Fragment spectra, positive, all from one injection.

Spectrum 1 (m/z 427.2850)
strong (>30%): 145.101 [C11H13+] 241.195 [C18H25+] 251.179 [C19H23+] 269.190 [C19H25O+] 427.284 [C27H39O4+ (precursor)]
medium (5-30%): 133.101 [C10H13+] 143.086 [C11H11+] 147.117 [C11H15+] 157.101 [C12H13+] 159.117 [C12H15+] 171.117 [C13H15+] 199.148 [C15H19+] 209.133 [C16H17+] 210.140 [C16H18+•] 253.195 [C19H25+] 287.200 [C19H27O2+] 391.263 [C27H35O2+ loss of 2 H2O] 409.273 [C27H37O3+ loss of H2O]
Result: Ion formula C27H39O4+; adduct and structure open. Eluted at 5.6 min.

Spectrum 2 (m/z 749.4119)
strong (>30%): 111.044 [C6H7O2+] 129.055 [C6H9O3+] 171.065 [C8H11O4+] 189.076 [C8H13O5+] 251.180 [C19H23+] 269.190 [C19H25O+] 749.413 [C40H61O13+ (precursor)]
medium (5-30%): 71.050 [C4H7O+] 83.050 [C5H7O+] 85.029 [C4H5O2+] 87.923 95.049 [C6H7O+] 97.029 [C5H5O2+] 113.061 [C6H9O2+] 171.117 [C13H15+] 267.176 287.201 [C19H27O2+] 319.134 [C21H19O3+]
Result: Ion formula C40H61O13+; adduct and structure open. Eluted at 5.6 min.

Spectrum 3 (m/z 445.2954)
strong (>30%): 251.179 [C19H23+] 269.190 [C19H25O+] 287.201 [C19H27O2+]
medium (5-30%): 139.075 [C8H11O2+] 145.102 [C11H13+] 149.132 [C11H17+] 241.196 [C18H25+] 409.274 [C27H37O3+ loss of 2 H2O] 427.285 [C27H39O4+ loss of H2O] 445.295 [C27H41O5+ (precursor)]
weak (<5%): 121.065 147.117 157.101 159.117 225.165 267.173 297.221 391.265 [C27H35O2+ loss of 3 H2O]
Result: Ion formula C27H41O5+; adduct and structure open. Eluted at 5.6 min.

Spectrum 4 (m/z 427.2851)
strong (>30%): 241.196 [C18H25+] 251.179 [C19H23+] 269.190 [C19H25O+] 427.284 [C27H39O4+ (precursor)]
medium (5-30%): 145.101 [C11H13+] 147.117 [C11H15+] 155.086 [C12H11+] 157.101 [C12H13+] 199.148 [C15H19+] 209.133 [C16H17+] 210.141 [C16H18+•] 211.148 [C16H19+] 225.165 [C17H21+] 227.143 [C16H19O+] 267.175 [C19H23O+] 279.211 [C21H27+] 297.222 [C21H29O+] 409.274 [C27H37O3+ loss of H2O]
Result: Ion formula C27H39O4+; adduct and structure open. Eluted at 5.6 min.

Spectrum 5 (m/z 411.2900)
strong (>30%): 251.180 [C19H23+] 267.174 [C19H23O+] 269.190 [C19H25O+] 411.289 [C27H39O3+ (precursor)]
medium (5-30%): 69.071 [C5H9+] 95.086 [C7H11+] 107.086 [C8H11+] 113.060 [C6H9O2+] 145.102 [C11H13+] 147.117 [C11H15+] 157.102 [C12H13+] 185.133 [C14H17+] 199.148 [C15H19+] 210.139 241.194 [C18H25+] 297.223 [C21H29O+] 336.377 393.280 [C27H37O2+ loss of H2O]
Result: Ion formula C27H39O3+; adduct and structure open. Class: Steroids and steroid derivatives. Eluted at 5.7 min.

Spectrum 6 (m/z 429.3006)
strong (>30%): 251.179 [C19H23+] 269.190 [C19H25O+] 287.202 [C19H27O2+] 411.289 [C27H39O3+ loss of H2O] 429.300 [C27H41O4+ (precursor)]
medium (5-30%): 85.065 [C5H9O+] 113.060 [C6H9O2+] 139.076 [C8H11O2+] 145.101 [C11H13+] 147.117 [C11H15+] 189.127 [C13H17O+] 209.133 [C16H17+] 210.142 211.148 [C16H19+] 225.164 [C17H21+] 241.195 [C18H25+] 353.247 [C24H33O2+ loss of C3H8O2] 393.277 [C27H37O2+ loss of 2 H2O]
Result: Ion formula C27H41O4+; adduct and structure open. Eluted at 5.7 min.

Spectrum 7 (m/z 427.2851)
strong (>30%): 251.180 [C19H23+] 269.190 [C19H25O+] 409.273 [C27H37O3+ loss of H2O] 427.284 [C27H39O4+ (precursor)]
medium (5-30%): 119.086 [C9H11+] 145.101 [C11H13+] 147.117 [C11H15+] 157.101 [C12H13+] 209.134 [C16H17+] 210.141 [C16H18+•] 227.144 [C16H19O+] 241.196 [C18H25+] 265.158 [C19H21O+] 267.175 [C19H23O+] 285.183 292.366 325.216 [C22H29O2+]
weak (<5%): 180.933
Result: Ion formula C27H39O4+; adduct and structure open. Eluted at 5.7 min.

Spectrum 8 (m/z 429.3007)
strong (>30%): 251.180 [C19H23+] 269.190 [C19H25O+] 287.201 [C19H27O2+] 429.300 [C27H41O4+ (precursor)]
medium (5-30%): 107.086 [C8H11+] 113.060 [C6H9O2+] 139.075 [C8H11O2+] 145.101 [C11H13+] 155.086 [C12H11+] 210.139 211.147 [C16H19+] 225.165 [C17H21+] 241.195 [C18H25+] 353.248 [C24H33O2+ loss of C3H8O2] 393.276 411.290 [C27H39O3+ loss of H2O]
weak (<5%): 121.101 [C9H13+] 149.132 [C11H17+]
Result: Ion formula C27H41O4+; adduct and structure open. Eluted at 5.7 min.

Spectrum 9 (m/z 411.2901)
strong (>30%): 251.179 [C19H23+] 269.190 [C19H25O+] 411.289 [C27H39O3+ (precursor)]
medium (5-30%): 67.055 [C5H7+] 85.066 [C5H9O+] 95.050 [C6H7O+] 113.060 [C6H9O2+] 131.086 [C10H11+] 145.101 [C11H13+] 147.116 [C11H15+] 157.101 [C12H13+] 199.148 [C15H19+] 209.133 [C16H17+] 210.140 [C16H18+•] 241.196 [C18H25+] 269.162 281.226 [C21H29+] 393.278 [C27H37O2+ loss of H2O]
Result: Ion formula C27H39O3+; adduct and structure open. Eluted at 5.7 min.

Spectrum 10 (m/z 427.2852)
strong (>30%): 251.179 [C19H23+] 269.190 [C19H25O+] 427.285 [C27H39O4+ (precursor)]
medium (5-30%): 145.101 [C11H13+] 147.117 [C11H15+] 199.149 [C15H19+] 225.164 [C17H21+] 241.195 [C18H25+] 265.158 [C19H21O+] 336.370 336.404 391.262 [C27H35O2+ loss of 2 H2O] 409.274 [C27H37O3+ loss of H2O]
weak (<5%): 175.111 [C12H15O+] 201.128 [C14H17O+] 283.167 285.185 [C19H25O2+] 297.223
Result: Ion formula C27H39O4+; adduct and structure open. Eluted at 5.7 min.

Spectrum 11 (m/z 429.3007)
strong (>30%): 251.179 [C19H23+] 269.190 [C19H25O+] 287.201 [C19H27O2+] 411.289 [C27H39O3+ loss of H2O] 429.300 [C27H41O4+ (precursor)]
medium (5-30%): 89.060 113.060 [C6H9O2+] 139.075 [C8H11O2+] 145.101 [C11H13+] 147.116 [C11H15+] 149.132 [C11H17+] 159.117 [C12H15+] 210.140 241.195 [C18H25+] 323.237 [C23H31O+] 341.247 [C23H33O2+ loss of C4H8O2] 393.279 [C27H37O2+ loss of 2 H2O]
weak (<5%): 155.085 [C12H11+]
Result: Ion formula C27H41O4+; adduct and structure open. Eluted at 5.7 min.

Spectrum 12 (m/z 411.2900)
strong (>30%): 113.060 [C6H9O2+] 251.179 [C19H23+] 269.190 [C19H25O+] 393.278 [C27H37O2+ loss of H2O] 411.289 [C27H39O3+ (precursor)]
medium (5-30%): 67.055 [C5H7+] 85.065 [C5H9O+] 95.050 [C6H7O+] 145.101 [C11H13+] 147.117 [C11H15+] 155.086 [C12H11+] 159.117 [C12H15+] 171.117 [C13H15+] 199.148 [C15H19+] 210.140 [C16H18+•] 211.148 [C16H19+] 241.195 [C18H25+] 323.237 [C23H31O+ loss of C4H8O2]
Result: Ion formula C27H39O3+; adduct and structure open. Eluted at 5.7 min.

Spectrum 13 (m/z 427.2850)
strong (>30%): 251.179 [C19H23+] 269.190 [C19H25O+] 409.273 [C27H37O3+ loss of H2O] 427.284 [C27H39O4+ (precursor)]
medium (5-30%): 133.101 [C10H13+] 145.101 [C11H13+] 147.116 [C11H15+] 210.140 [C16H18+•] 227.143 [C16H19O+] 241.195 [C18H25+] 287.201 [C19H27O2+] 391.262 [C27H35O2+ loss of 2 H2O]
weak (<5%): 131.085 141.091 [C8H13O2+] 171.117 [C13H15+] 195.117 [C15H15+] 199.148 [C15H19+] 225.164 [C17H21+]
Result: Ion formula C27H39O4+; adduct and structure open. Eluted at 5.7 min.

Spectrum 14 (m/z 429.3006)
strong (>30%): 251.179 [C19H23+] 269.190 [C19H25O+] 287.201 [C19H27O2+] 411.290 [C27H39O3+ loss of H2O] 429.299 [C27H41O4+ (precursor)]
medium (5-30%): 71.050 [C4H7O+] 113.060 [C6H9O2+] 139.076 [C8H11O2+] 145.102 [C11H13+] 147.117 [C11H15+] 149.132 [C11H17+] 157.101 [C12H13+] 189.126 199.148 [C15H19+] 210.141 211.148 [C16H19+] 229.159 [C16H21O+] 241.195 [C18H25+]
Result: Ion formula C27H41O4+; adduct and structure open. Eluted at 5.7 min.

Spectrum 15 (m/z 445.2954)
strong (>30%): 251.179 [C19H23+] 269.190 [C19H25O+] 287.201 [C19H27O2+]
medium (5-30%): 139.076 [C8H11O2+] 145.101 [C11H13+] 149.132 [C11H17+] 241.195 [C18H25+] 336.376 427.283 [C27H39O4+ loss of H2O] 445.294 [C27H41O5+ (precursor)]
weak (<5%): 121.102 147.117 157.101 [C12H13+] 161.133 [C12H17+] 225.163 253.194 391.267 409.274 [C27H37O3+ loss of 2 H2O]
Result: Ion formula C27H41O5+; adduct and structure open. Eluted at 5.7 min.

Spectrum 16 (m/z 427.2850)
strong (>30%): 145.101 [C11H13+] 241.195 [C18H25+] 251.179 [C19H23+] 269.190 [C19H25O+] 409.274 [C27H37O3+ loss of H2O] 427.284 [C27H39O4+ (precursor)]
medium (5-30%): 107.086 [C8H11+] 121.101 [C9H13+] 131.086 [C10H11+] 147.117 [C11H15+] 155.086 [C12H11+] 157.101 [C12H13+] 171.117 [C13H15+] 199.148 [C15H19+] 210.140 [C16H18+•] 227.143 [C16H19O+] 267.174 [C19H23O+] 391.262 [C27H35O2+ loss of 2 H2O]
Result: Ion formula C27H39O4+; adduct and structure open. Eluted at 5.7 min.

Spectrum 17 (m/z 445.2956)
strong (>30%): 269.190 [C19H25O+] 287.201 [C19H27O2+] 445.295 [C27H41O5+ (precursor)]
medium (5-30%): 139.075 [C8H11O2+] 149.132 [C11H17+] 241.195 [C18H25+] 251.179 [C19H23+] 359.789 409.272 427.283 [C27H39O4+ loss of H2O]
weak (<5%): 145.102 [C11H13+] 147.117 [C11H15+] 209.133 [C16H17+] 274.105 285.185 [C19H25O2+] 374.007 413.316
Result: Ion formula C27H41O5+; adduct and structure open. Eluted at 5.7 min.

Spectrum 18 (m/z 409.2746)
strong (>30%): 409.273 [C27H37O3+ (precursor)]
medium (5-30%): 157.101 [C12H13+] 227.143 [C16H19O+] 251.179 [C19H23+] 267.176 [C19H23O+] 311.202 [C21H27O2+ loss of C6H10O] 391.263 [C27H35O2+ loss of H2O]
weak (<5%): 107.086 [C8H11+] 125.097 [C8H13O+] 135.902 302.294
Result: Tentative composition C27H37O3+. Eluted at 5.7 min.

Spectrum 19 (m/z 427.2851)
strong (>30%): 251.180 [C19H23+] 269.190 [C19H25O+] 409.274 [C27H37O3+ loss of H2O] 427.285 [C27H39O4+ (precursor)]
medium (5-30%): 133.101 [C10H13+] 145.101 [C11H13+] 147.117 [C11H15+] 155.085 [C12H11+] 157.101 [C12H13+] 165.091 [C10H13O2+] 183.117 [C14H15+] 199.148 [C15H19+] 209.133 [C16H17+] 210.140 [C16H18+•] 227.143 [C16H19O+] 241.195 [C18H25+] 283.169 [C19H23O2+] 391.264 [C27H35O2+ loss of 2 H2O]
Result: Ion formula C27H39O4+; adduct and structure open. Eluted at 5.7 min.

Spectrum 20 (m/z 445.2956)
strong (>30%): 251.179 [C19H23+] 269.190 [C19H25O+] 287.201 [C19H27O2+]
medium (5-30%): 139.076 [C8H11O2+] 149.132 [C11H17+] 161.133 [C12H17+] 241.195 [C18H25+] 427.284 [C27H39O4+ loss of H2O] 445.295 [C27H41O5+ (precursor)]
weak (<5%): 78.934 104.938 181.899 199.148 [C15H19+] 211.148 [C16H19+] 271.205 [C19H27O+] 297.221 [C21H29O+]
Result: Ion formula C27H41O5+; adduct and structure open. Class: Steroids and steroid derivatives. Eluted at 5.7 min.

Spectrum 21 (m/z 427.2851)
strong (>30%): 251.179 [C19H23+] 269.190 [C19H25O+] 409.274 [C27H37O3+ loss of H2O] 427.284 [C27H39O4+ (precursor)]
medium (5-30%): 131.086 [C10H11+] 143.086 [C11H11+] 145.101 [C11H13+] 147.117 [C11H15+] 210.140 [C16H18+•] 211.149 [C16H19+] 241.195 [C18H25+] 267.175 [C19H23O+] 283.170 [C19H23O2+] 285.185 [C19H25O2+] 287.200 [C19H27O2+] 336.364 336.401 391.261 [C27H35O2+ loss of 2 H2O]
Result: Ion formula C27H39O4+; adduct and structure open. Eluted at 5.8 min.

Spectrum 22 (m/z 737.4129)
strong (>30%): 85.029 [C4H5O2+] 145.049 [C6H9O4+] 251.179 [C19H23+] 269.190 [C19H25O+] 413.306 [C27H41O3+]
medium (5-30%): 69.071 91.040 [C3H7O3+] 97.029 [C5H5O2+] 109.065 [C7H9O+] 115.076 [C6H11O2+] 127.040 [C6H7O3+] 135.117 [C10H15+] 145.101 [C11H13+] 155.086 [C12H11+] 167.107 [C10H15O2+] 185.133 [C14H17+] 187.112 [C13H15O+] 692.332
Result: Ion formula C39H61O13+; adduct and structure open. Eluted at 5.8 min.

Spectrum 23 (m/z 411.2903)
strong (>30%): 113.060 [C6H9O2+] 251.179 [C19H23+] 269.190 [C19H25O+] 393.279 [C27H37O2+ loss of H2O] 411.289 [C27H39O3+ (precursor)]
medium (5-30%): 85.065 [C5H9O+] 95.050 [C6H7O+] 145.101 [C11H13+] 147.117 [C11H15+] 155.086 [C12H11+] 159.116 [C12H15+] 183.117 [C14H15+] 210.140 [C16H18+•] 211.148 [C16H19+] 241.195 [C18H25+] 323.236 [C23H31O+ loss of C4H8O2] 336.359 336.393
Result: Ion formula C27H39O3+; adduct and structure open. Eluted at 5.8 min.

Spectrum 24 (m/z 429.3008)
strong (>30%): 251.179 [C19H23+] 269.190 [C19H25O+] 287.201 [C19H27O2+] 411.289 [C27H39O3+ loss of H2O] 429.299 [C27H41O4+ (precursor)]
medium (5-30%): 67.055 [C5H7+] 113.060 [C6H9O2+] 139.075 [C8H11O2+] 145.101 [C11H13+] 147.117 [C11H15+] 149.133 [C11H17+] 175.112 [C12H15O+] 210.140 241.195 [C18H25+] 341.246 [C23H33O2+ loss of C4H8O2] 393.277
weak (<5%): 107.086 [C8H11+] 133.102 [C10H13+]
Result: Ion formula C27H41O4+; adduct and structure open. Eluted at 5.8 min.

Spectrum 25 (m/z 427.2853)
strong (>30%): 267.174 [C19H23O+] 269.190 [C19H25O+] 409.275 [C27H37O3+ loss of H2O] 427.284 [C27H39O4+ (precursor)]
medium (5-30%): 113.060 [C6H9O2+] 131.070 [C6H11O3+] 145.101 [C11H13+] 225.168 241.196 [C18H25+] 251.179 [C19H23+] 297.221 [C21H29O+] 321.766 331.976 336.352 336.387 391.259
Result: Tentative composition C27H39O4+. Eluted at 5.8 min.

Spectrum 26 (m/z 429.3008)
strong (>30%): 251.179 [C19H23+] 269.190 [C19H25O+] 287.200 [C19H27O2+] 411.290 [C27H39O3+ loss of H2O] 429.300 [C27H41O4+ (precursor)]
medium (5-30%): 95.087 113.060 [C6H9O2+] 139.076 [C8H11O2+] 145.102 [C11H13+] 147.117 [C11H15+] 167.107 [C10H15O2+] 177.129 211.148 [C16H19+] 215.148 229.159 [C16H21O+] 241.196 [C18H25+] 351.215 393.279 [C27H37O2+ loss of 2 H2O]
Result: Ion formula C27H41O4+; adduct and structure open. Eluted at 5.8 min.

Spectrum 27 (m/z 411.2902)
strong (>30%): 267.174 [C19H23O+] 411.289 [C27H39O3+ (precursor)]
medium (5-30%): 69.071 [C5H9+] 95.049 [C6H7O+] 97.065 [C6H9O+] 107.086 [C8H11+] 109.065 [C7H9O+] 113.060 [C6H9O2+] 115.075 [C6H11O2+] 145.101 [C11H13+] 147.117 [C11H15+] 155.086 [C12H11+] 159.116 [C12H15+] 239.182 251.179 [C19H23+] 269.190 [C19H25O+] 297.221 [C21H29O+] 393.279 [C27H37O2+ loss of H2O]
Result: Ion formula C27H39O3+; adduct and structure open. Eluted at 5.8 min.

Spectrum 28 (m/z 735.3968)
strong (>30%): 267.174 [C19H23O+] 411.289 [C27H39O3+]
medium (5-30%): 145.049 [C6H9O4+] 167.107 [C10H15O2+] 297.221 [C21H29O+]
weak (<5%): 109.065 127.039 [C6H7O3+] 269.189 537.319 573.341
Result: Ion formula C39H59O13+; adduct and structure open. Class: Steroids and steroid derivatives. Eluted at 5.8 min.

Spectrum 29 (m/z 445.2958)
strong (>30%): 139.075 [C8H11O2+] 269.190 [C19H25O+] 287.200 [C19H27O2+]
medium (5-30%): 149.133 [C11H17+] 241.195 [C18H25+] 251.179 [C19H23+] 336.385 427.286 [C27H39O4+ loss of H2O] 445.296 [C27H41O5+ (precursor)]
weak (<5%): 121.065 145.101 157.101 159.116 [C12H15+] 161.132 [C12H17+] 225.164 [C17H21+] 325.218 336.349 409.265
Result: Ion formula C27H41O5+; adduct and structure open. Eluted at 5.8 min.

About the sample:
Sample origin: Albuca bracteata
Instrument: Orbitrap Fusion
Setting: botanical garden, adult live plants
Material: leaf
Data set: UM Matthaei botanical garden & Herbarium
